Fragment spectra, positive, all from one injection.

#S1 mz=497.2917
107.091	19
121.105	20
126.026	55
133.103	22	C10H13+
135.120	21
145.102	40	C11H13+
147.120	22	C8H19S+
149.136	30
157.105	22	C9H17S+
159.120	37	C9H19S+
161.133	23	C12H17+
173.137	27	C10H21S+
175.152	23	C10H23S+
185.133	29	C14H17+
189.167	25	C11H25S+
197.135	19	C12H21S+
199.149	31	C15H19+
201.164	53	C15H21+
208.065	55
211.150	61	C13H23S+
213.165	42
215.180	38	C16H23+
225.165	19
239.179	24	C18H23+
253.196	69
254.193	24
255.209	46	C19H27+
271.203	37	C19H27O+
321.254	24	C24H33+ (C3H12O6S lost)
339.268	57
363.305	27	C24H43S+ (C3H2O6 lost)
381.312	59
399.324	100	C27H43O2+ (H2O4S lost)
417.333	20	C27H45O3+ (SO3 lost)
461.270	52	C27H41O4S+ (2 H2O lost)
464.284	74
Interpretation: The ion is C27H45O6S+. Class: Steroids and steroid derivatives. RT = 4.8 min

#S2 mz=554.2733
126.027	12
147.967	8	CH3NNaO4S+
148.007	93	C4H6NO3S+
159.113	13
208.063	11	C7H14NO4S+
213.158	8
218.012	15	C7H8NO5S+
246.038	11
253.192	21
335.230	22
375.238	14
391.227	13
393.219	17
393.245	25
409.236	17
411.248	100
412.257	25
427.242	16
429.261	89
430.264	31
447.276	9
460.252	12
482.229	28
498.220	12
499.223	8
500.242	30
501.257	12
516.224	23
517.255	8
518.182	9
518.251	30
519.269	13
534.217	29
535.235	17
536.248	19
552.218	20
Interpretation: Ion C26H45NNaO8S+, likely [M+Na]+ of C26H45NO8S; structure open. Class: Steroids and steroid derivatives. RT = 4.1 min

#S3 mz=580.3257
126.026	3
148.007	100	C4H6NO3S+
149.004	5
150.005	7	C3H4NO6+
159.121	3
166.020	4
175.149	3
253.199	5	C16H29S+
255.214	7	C16H31S+
311.229	3
400.291	6	C22H42NO3S+ (C7H9NaO4 lost)
401.245	5
418.190	3
419.274	3
432.197	3
457.335	6
506.189	3
506.323	3
522.238	3
524.260	3
526.291	83
527.302	22
528.253	3
528.305	6
538.214	5
538.258	4
544.311	19
545.309	13
546.310	4
556.262	3
562.271	7
562.318	16	C29H49NNaO6S+ (H2O lost)
563.318	4
564.319	3
578.297	5
580.319	7
Interpretation: Ion C29H51NNaO7S+, likely [M+Na]+ of C29H51NO7S; structure open. RT = 4.9 min.
Chance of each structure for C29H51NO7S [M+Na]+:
CC(CCCC(C)C1CCC2C3C(O)CC4CC(O)CCC4(C)C3CC(O)C12C)C(=O)NCCS(=O)(=O)O, p=0.30
not listed, p=0.70

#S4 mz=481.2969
107.091	31
109.106	17
121.103	15
131.088	11	C7H15S+
133.103	22
135.118	14	C10H15+
145.104	36	C8H17S+
147.117	46	C11H15+
149.136	22
157.098	11
159.120	36	C9H19S+
161.133	26	C12H17+
163.151	13
173.135	22	C10H21S+
185.137	19	C11H21S+
187.150	18	C11H23S+
199.149	26	C15H19+
201.167	39	C12H25S+
213.168	30	C13H25S+
215.180	27	C16H23+
227.181	16
231.178	25
241.197	14	C15H29S+
253.195	50	C19H25+
254.202	12
255.213	36	C16H31S+
257.229	41	C16H33S+
259.239	11
269.227	11
271.239	37	C20H31+
281.230	18	C18H33S+
365.318	100
366.321	32
381.316	12
383.328	72	C27H43O+ (H2O4S lost)
384.330	22
Interpretation: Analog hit: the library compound | CC(CCCC(C)(O)COS(=O)(=O)O)C1CCC2C3C(O)CC4CC(O)CCC4(C)C3CC(O)C12C | [M+H-2H2O]+ | delta -15.9949 | -O. That gives C27H45O5S+. The link is tentative. RT = 5.3 min

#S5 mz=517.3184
107.088	8
109.103	8	C8H13+
111.122	6
126.025	13
145.105	10	C8H17S+
147.117	15	C11H15+
159.119	12	C9H19S+
161.135	10	C9H21S+
171.117	11	C13H15+
173.135	12	C10H21S+
187.150	6	C11H23S+
199.151	14	C12H23S+
201.165	12	C15H21+
208.065	23
213.165	24	C16H21+
215.179	17	C16H23+
227.179	16	C17H23+
229.197	7
231.178	8
241.196	15
253.197	25	C16H29S+
254.204	26
255.211	49	C19H27+
256.210	7
281.230	6	C18H33S+
283.245	6
315.166	6
337.252	10
355.192	7
365.317	100
366.321	25
383.329	52
384.332	11
462.261	6
463.285	90	C27H43O4S+ (3 H2O lost)
464.290	24
Interpretation: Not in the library, but it fragments like a known compound (CC(CCCC(C)(O)COS(=O)(=O)O)C1CCC2C3C(O)CC4CC(O)CCC4(C)C3CC(O)C12C) offset by -15.9949 = -O. So [M+H]+ of C27H48O7S. The formula is firmer than the structure. RT = 5.4 min

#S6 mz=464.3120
98.989	4
155.006	4
292.300	100	C20H38N+ (C3H9O6P lost)
293.305	21
310.310	21	C20H40NO+ (C3H7O5P lost)
311.319	8
390.271	6
446.309	6
464.316	7	C23H47NO6P+ precursor
Interpretation: Ion C23H47NO6P+, likely [M+H]+ of C23H46NO6P; structure open. RT = 6.1 min.
Chance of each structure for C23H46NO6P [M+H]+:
CCCCCC=CCC=CCCCCCCCCNCCOP(=O)(O)OCC(O)CO (in silico), p=0.14
not listed, p=0.86

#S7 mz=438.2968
98.975	3
98.990	5
155.014	4
266.284	100	C18H36N+ (C3H9O6P lost)
267.249	2
267.287	17
284.291	23
364.259	4	C18H39NO4P+ (C3H6O2 lost)
365.268	2
420.291	2
Interpretation: Ion C21H45NO6P+, likely [M+H]+ of C21H44NO6P; structure open. RT = 6.0 min

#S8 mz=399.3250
107.089	13
109.105	29
143.090	23
145.103	28
147.120	15
157.104	18
159.118	19	C12H15+
169.102	18	C13H13+
171.121	21
173.133	24	C13H17+
183.118	18	C14H15+
185.133	23	C14H17+
187.152	17
197.139	22
199.149	48	C15H19+
211.147	29	C16H19+ (C11H24O2 lost)
213.165	35	C16H21+ (C11H22O2 lost)
225.165	17	C17H21+ (C10H22O2 lost)
243.215	12
251.180	43
252.187	13
253.195	38	C19H25+ (C8H18O2 lost)
255.209	100	C19H27+ (C8H16O2 lost)
256.215	14
267.215	16
269.227	27	C20H29+ (C7H14O2 lost)
271.208	28
281.226	22	C21H29+ (C6H14O2 lost)
298.228	12
307.243	18
325.249	20	C23H33O+ (C4H10O lost)
363.301	46	C27H39+ (2 H2O lost)
364.305	16
381.314	84	C27H41O+ (H2O lost)
382.319	28
399.320	14
Interpretation: The ion is C27H43O2+. RT = 4.9 min

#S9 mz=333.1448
136.077	2
149.054	2
154.070	2
159.072	2
170.098	3
184.079	4
184.116	3
185.107	2
198.078	6
199.077	4
209.120	2
211.079	3
211.102	2
212.102	6
213.104	18	C13H13N2O+ (C4H8O4 lost)
214.108	5
216.116	3
224.095	2
225.060	4
226.074	41
227.086	4
227.124	12
228.122	2
229.098	13	C13H13N2O2+ (C4H8O3 lost)
230.093	4
238.094	3
240.090	18
241.027	4
241.098	100	C14H13N2O2+ (C3H8O3 lost)
242.104	15
243.106	4
255.113	29	C15H15N2O2+ (C2H6O3 lost)
256.115	4
268.075	3
283.105	33	C16H15N2O3+ (CH6O2 lost)
284.123	5
Interpretation: Ion C17H21N2O5+, likely [M+H]+ of C17H20N2O5; structure open. RT = 3.7 min

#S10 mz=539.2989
109.106	2
147.120	3
147.989	3
148.008	6
149.132	3
161.134	3
175.153	5	C10H23S+
187.156	3
201.166	3
213.153	3
215.180	7	C16H23+
227.181	3
245.191	3
248.097	3
250.116	4
255.206	5
257.228	3
330.178	2
344.174	4
365.322	3
381.317	10
413.265	4
431.272	3
439.253	3
439.317	32
440.326	14
441.333	100	C27H46NaO3+ (H2O4S lost)
442.270	3
442.335	26
443.338	6
459.342	24	C27H48NaO4+ (SO3 lost)
460.352	8
484.206	3
506.243	2
506.324	19
537.272	2
Interpretation: Ion C27H48NaO7S+, likely [M+Na]+ of C27H48O7S; structure open. RT = 5.3 min.
Chance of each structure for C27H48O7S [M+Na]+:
CC(CO)CCCC(C)C1CCC2C3C(O)CC4C(O)C(OS(=O)(=O)O)CCC4(C)C3CCC12C, p=0.07
CC(C)C(CCC(C)C1CC(O)C2C3CC(O)C4CC(O)CCC4(C)C3CCC12C)OS(=O)(=O)O, p=0.07
not listed, p=0.86

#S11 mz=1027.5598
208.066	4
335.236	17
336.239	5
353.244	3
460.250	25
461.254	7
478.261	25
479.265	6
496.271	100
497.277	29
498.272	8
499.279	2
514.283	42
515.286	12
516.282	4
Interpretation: The ion is C52H87N2O14S2+. Class: Steroids and steroid derivatives. RT = 4.0 min

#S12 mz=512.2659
126.023	12	C2H8NO3S+
159.123	6
197.132	13	C15H17+
208.065	10
209.134	12	C13H21S+
211.150	20	C13H23S+
223.151	15
225.165	14
229.158	7	C16H21O+
235.148	13	C18H19+
243.139	11
249.166	7
253.159	8	C18H21O+
269.154	47
270.155	6
283.170	16
295.171	16
305.227	45
306.230	11
307.240	7
309.184	12
323.236	40	C23H31O+ (C3H11NO6S lost)
324.239	8
333.221	13
335.235	9
341.247	39
342.249	8
351.231	100	C24H31O2+ (C2H11NO5S lost)
352.234	25
359.256	17
369.241	51	C24H33O3+ (C2H9NO4S lost)
370.246	12
387.252	32
388.257	8
494.255	8	C26H40NO6S+ (H2O lost)
512.270	13	C26H42NO7S+ precursor
Interpretation: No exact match. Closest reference: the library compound, CC(CCC(=O)NCCS(=O)(=O)O)C1CCC2C3C(=O)CC4CC(=O)CCC4(C)C3CC(=O)C12C ([M+H]+ 510.2520), shifted by +2.0157 (+H2). That gives C26H41NO7S ([M+H]+). The formula is firmer than the structure. RT = 3.9 min

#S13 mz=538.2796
126.025	6
148.007	100	C4H6NO3S+
149.012	4
199.149	5	C15H19+
208.066	35
209.068	4
210.065	4
213.165	5
227.147	6	C13H23OS+
230.047	16
319.239	7
337.251	27
338.258	8
359.232	9
377.242	6
378.255	4
395.253	16
396.261	4
413.266	33
414.260	12
431.275	25
432.287	6
462.271	17
463.265	9
484.250	45
485.252	13
486.258	5
500.214	49
501.217	17
502.257	24
503.257	5
518.228	32
519.223	12
520.259	10
521.268	4
536.232	11
Interpretation: The ion is C26H45NNaO7S+. RT = 4.3 min

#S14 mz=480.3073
95.087	3
97.103	3
98.990	5
104.114	5
108.092	2
109.090	3
109.109	6
111.122	2
121.107	5
135.118	2
139.115	3
149.130	4
155.015	5
165.170	2
184.074	2
198.055	3
265.256	3
266.251	2
308.292	19	C20H38NO+ (C3H9O6P lost)
309.258	3
309.294	4
310.298	2
339.286	100	C21H39O3+ (C2H8NO4P lost)
340.232	2
340.292	23
341.293	3
421.206	2
Interpretation: Lipid: LPE 18:1 (C23H46NO7P, [M+H]+). Double-bond position and branching are not determined. RT = 6.0 min

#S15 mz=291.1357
172.106	8
185.105	10	C12H13N2+ (C3H6O4 lost)
186.117	15
199.123	15	C13H15N2+ (C2H4O4 lost)
200.132	8
211.092	5
211.120	8
212.103	3
212.132	3
214.108	11	C10H16NO4+ (C5H3N lost)
218.102	6
227.068	5	C14H11O3+ (CH8N2O lost)
227.117	56	C14H15N2O+ (CH2O2 + H2O lost)
228.122	10
229.129	4
231.114	3
241.004	3
244.124	5
245.131	37
246.120	6
247.138	4
255.063	4
255.092	4
255.112	5	C15H15N2O2+ (2 H2O lost)
273.124	100	C15H17N2O3+ (H2O lost)
274.129	18
291.136	9	C15H19N2O4+ precursor
Interpretation: Ion C15H19N2O4+, likely [M+H]+ of C15H18N2O4; structure open. RT = 1.6 min

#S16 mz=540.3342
105.075	9
109.101	12	C8H13+
126.025	25
143.090	16	C8H15S+
145.102	33	C11H13+
148.009	19
157.108	13
159.121	42	C9H19S+
161.138	16
173.135	31	C10H21S+
185.140	16
187.154	10
188.157	9
199.146	25	C15H19+
208.063	10	C7H14NO4S+
213.144	11
213.169	14
222.076	14	C11H12NO4+
227.180	23
241.203	17
250.111	17	C10H20NO4S+
253.195	42	C19H25+
254.204	11
255.213	46
269.190	14	C19H25O+
302.138	12
309.258	15
351.294	12
379.298	44	C27H39O+ (C2H11NO5S lost)
380.301	17
413.268	9
457.325	9
484.244	10
504.316	100	C29H46NO4S+ (2 H2O lost)
505.319	32
538.242	11
Interpretation: The ion is C29H50NO6S+. RT = 4.9 min

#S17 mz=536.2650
126.027	11
148.008	100	C4H6NO3S+
208.069	12
211.149	7
212.152	6
227.139	7	C14H20NaO+
230.044	6
253.164	6
253.189	5
254.182	6
255.206	8
256.219	6
317.220	5
335.237	16
336.243	18
337.243	5
353.251	8
354.248	5
375.230	19
393.240	18
394.245	8
411.249	75	C24H36NaO4+ (C2H7NO3S lost)
412.254	19
429.258	75	C24H38NaO5+ (C2H5NO2S lost)
430.264	14	C22H40NO5S+ (C4H3NaO2 lost)
461.246	6
462.251	7
482.231	10
500.176	7
500.240	38
501.240	12
502.258	6
516.212	7
518.259	25	C26H41NNaO6S+ (H2O lost)
519.255	11
534.216	18
Interpretation: The ion is C26H43NNaO7S+. Class: Steroids and steroid derivatives. RT = 4.1 min

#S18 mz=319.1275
136.079	3
162.060	4
169.090	4
170.099	4
182.101	5
183.101	4
185.104	3
188.037	3
197.068	5
198.081	9
199.071	4
199.106	4
210.091	5	C14H12NO+ (C2H7NO4 lost)
211.086	4
212.099	11
213.098	19
214.073	3
225.064	5	C13H9N2O2+ (C3H10O3 lost)
226.075	42
227.076	9
227.118	11	C14H15N2O+ (C2H4O4 lost)
228.119	6
229.101	6
230.108	3
235.074	3
240.090	23
241.043	4
241.098	100	C14H13N2O2+ (C2H6O3 lost)
242.067	3
242.099	13
255.112	22	C15H15N2O2+ (CH2O2 + H2O lost)
256.099	40	C15H14NO3+ (CH5NO2 lost)
257.100	7
268.093	3
283.108	28	C16H15N2O3+ (2 H2O lost)
284.103	6
Interpretation: Ion C16H19N2O5+, likely [M+H]+ of C16H18N2O5; structure open. RT = 3.3 min.
Chance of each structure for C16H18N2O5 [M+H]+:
C=CC1=C(C)C(O)(C=C2NC(=O)C(CCC(=O)O)=C2C)NC1=O, p=0.09
C=CC1=C(C)C(=O)NC1(O)C=C1NC(=O)C(CCC(=O)O)=C1C, p=0.08
C=CC1=C(C)C(=O)NC1=CC1(O)NC(=O)C(CCC(=O)O)=C1C, p=0.05
not listed, p=0.78

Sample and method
Source given for the study: animalia
MS platform: maXis
Preparation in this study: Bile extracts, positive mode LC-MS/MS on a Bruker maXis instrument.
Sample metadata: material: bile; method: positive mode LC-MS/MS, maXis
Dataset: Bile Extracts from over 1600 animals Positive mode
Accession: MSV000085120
